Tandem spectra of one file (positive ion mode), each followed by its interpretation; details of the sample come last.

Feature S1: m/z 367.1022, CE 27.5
70.0658|13
95.0133|36 C5H3O2+
105.0701|15 C8H9+
113.0237|13 C5H5O3+
131.0492|11 C9H7O+
133.0649|12 C9H9O+
145.0644|10 C10H9O+
153.0698|9 C12H9+
157.0646|8 C11H9O+
161.0598|15 C10H9O2+
167.0703|24 C9H11O3+
171.0803|11 C12H11O+
176.0466|8
177.0544|8 C10H9O3+
191.0703|13 C11H11O3+
193.0856|20 C11H13O3+
199.0751|19 C13H11O2+
209.0802|12 C11H13O4+
227.0700|16 C14H11O3+
233.0802|9 C13H13O4+
305.1012|13
323.1124|100 C16H19O7+
Call: Level 4: C17H18O9 | [M+H]+.

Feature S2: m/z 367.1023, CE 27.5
70.0660|9
105.0703|11 C8H9+
123.0442|12 C7H7O2+
131.0491|11 C9H7O+
132.0570|12 C9H8O+•
133.0650|12 C9H9O+
145.0645|9 C10H9O+
147.0439|9 C9H7O2+
160.0520|9
161.0597|18 C10H9O2+
167.0703|100 C9H11O3+
175.0394|11 C10H7O3+
178.0497|12
187.0752|13 C12H11O2+
192.0781|52 C11H12O3+•
206.0447|18
215.0694|8
219.0652|9 C12H11O4+
231.0654|44 C13H11O4+
233.0814|9 C13H13O4+
275.0915|10 C15H15O5+
367.1027|65 precursor
Call: Ion formula probably C17H19O9+. Confidence 0.63.

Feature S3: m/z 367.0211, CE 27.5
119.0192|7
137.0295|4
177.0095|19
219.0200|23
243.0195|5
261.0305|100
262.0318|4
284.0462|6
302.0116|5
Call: Unknown.

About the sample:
Species named by the depositors: Liriodendron chinense
Instrument: Q Exactive
Project: Reference metabolome of Liriodendron chinense, several tissues, redundant spectra removed
